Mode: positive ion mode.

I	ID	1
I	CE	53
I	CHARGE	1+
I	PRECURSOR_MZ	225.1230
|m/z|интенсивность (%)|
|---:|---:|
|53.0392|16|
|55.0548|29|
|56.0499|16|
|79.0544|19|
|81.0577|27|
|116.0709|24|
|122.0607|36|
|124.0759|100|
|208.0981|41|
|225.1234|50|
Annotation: Likely formula C11H16N2O3 ([M+H]+, ion C11H17N2O3+). Elutes at 295 s.
Fragment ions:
  m/z 53.0392 C4H5+ loss of C7H12N2O3
  m/z 55.0548 C4H7+ loss of C7H10N2O3
  m/z 56.0499 C3H6N+ loss of C8H11NO3
  m/z 79.0544 C6H7+ loss of C5H10N2O3
  m/z 116.0709 C5H10NO2+ loss of C6H7NO
  m/z 122.0607 C7H8NO+ loss of C4H9NO2
  m/z 124.0759 C7H10NO+ loss of C4H7NO2
  m/z 208.0981 C11H14NO3+ loss of NH3
  m/z 225.1234 C11H17N2O3+ (precursor)

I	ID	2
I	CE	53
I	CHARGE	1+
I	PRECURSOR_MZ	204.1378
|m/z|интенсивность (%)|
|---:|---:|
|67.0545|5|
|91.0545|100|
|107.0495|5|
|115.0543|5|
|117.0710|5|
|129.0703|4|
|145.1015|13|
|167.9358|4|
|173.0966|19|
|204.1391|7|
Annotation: The ion is C13H18NO+. Elutes at 302 s.
Fragment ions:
  m/z 67.0545 C5H7+ loss of C8H11NO
  m/z 91.0545 C7H7+ loss of C6H11NO
  m/z 107.0495 C7H7O+ loss of C6H11N
  m/z 115.0543 C9H7+ loss of C4H11NO
  m/z 117.0710 C9H9+ loss of C4H9NO
  m/z 129.0703 C10H9+ loss of C3H9NO
  m/z 145.1015 C11H13+ loss of C2H5NO
  m/z 173.0966 C12H13O+ loss of CH5N
  m/z 204.1391 C13H18NO+ (precursor)

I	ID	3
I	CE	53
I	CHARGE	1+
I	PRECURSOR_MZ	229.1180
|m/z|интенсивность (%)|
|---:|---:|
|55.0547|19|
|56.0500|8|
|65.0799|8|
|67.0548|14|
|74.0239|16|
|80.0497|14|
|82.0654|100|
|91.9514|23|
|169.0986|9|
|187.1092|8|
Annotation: The ion is C10H17N2O4+. Elutes at 308 s.
Fragment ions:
  m/z 55.0547 C4H7+ loss of C6H10N2O4
  m/z 56.0500 C3H6N+ loss of C7H11NO4
  m/z 67.0548 C5H7+ loss of C5H10N2O4
  m/z 74.0239 C2H4NO2+ loss of C8H13NO2
  m/z 80.0497 C5H6N+ loss of C5H11NO4
  m/z 82.0654 C5H8N+ loss of C5H9NO4
  m/z 169.0986 C8H13N2O2+ loss of C2H4O2
  m/z 187.1092 C8H15N2O3+ loss of C2H2O

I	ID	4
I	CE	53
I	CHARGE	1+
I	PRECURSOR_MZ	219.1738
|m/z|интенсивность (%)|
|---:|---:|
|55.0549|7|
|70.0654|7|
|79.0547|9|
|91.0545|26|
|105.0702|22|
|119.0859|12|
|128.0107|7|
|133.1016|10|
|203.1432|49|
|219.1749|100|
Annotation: The ion is best explained as C15H23O+. Elutes at 295 s.
Fragment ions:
  m/z 55.0549 C4H7+ loss of C11H16O
  m/z 79.0547 C6H7+ loss of C9H16O
  m/z 91.0545 C7H7+ loss of C8H16O
  m/z 105.0702 C8H9+ loss of C7H14O
  m/z 119.0859 C9H11+ loss of C6H12O
  m/z 133.1016 C10H13+ loss of C5H10O
  m/z 203.1432 C14H19O+ loss of CH4
  m/z 219.1749 C15H23O+ (precursor)

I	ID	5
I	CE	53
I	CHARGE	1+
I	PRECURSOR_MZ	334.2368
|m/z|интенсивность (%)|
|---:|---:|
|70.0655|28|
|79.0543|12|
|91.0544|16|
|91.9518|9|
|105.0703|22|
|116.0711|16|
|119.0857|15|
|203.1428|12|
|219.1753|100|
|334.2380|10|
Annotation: Likely formula C20H31NO3 ([M+H]+, ion C20H32NO3+). Elutes at 291 s.
Candidates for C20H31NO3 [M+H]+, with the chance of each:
  CC(C)(C)c1cc(CN2CCCC2C(=O)O)cc(C(C)(C)C)c1O (in silico) (0.19)
  other (0.81)
Fragment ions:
  m/z 70.0655 C4H8N+
  m/z 79.0543 C6H7+
  m/z 91.0544 C7H7+
  m/z 105.0703 C8H9+
  m/z 116.0711 C5H10NO2+
  m/z 119.0857 C9H11+
  m/z 203.1428 C14H19O+ loss of C6H13NO2
  m/z 219.1753 C15H23O+ loss of C5H9NO2
  m/z 334.2380 C20H32NO3+ (precursor)

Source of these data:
Organism or sample type: Rattus norvegicus
Acquired on: Thermo Q Exactive Orbitrap
This injection: material: serum; treatment: fluoxetine; health: control (group housed); time: 3 weeks treatment; dose: 15 mg/kg/day; chromatography: HILIC; SeQuant ZIC-HILIC (150 x 2.1mm,5um)
Dataset: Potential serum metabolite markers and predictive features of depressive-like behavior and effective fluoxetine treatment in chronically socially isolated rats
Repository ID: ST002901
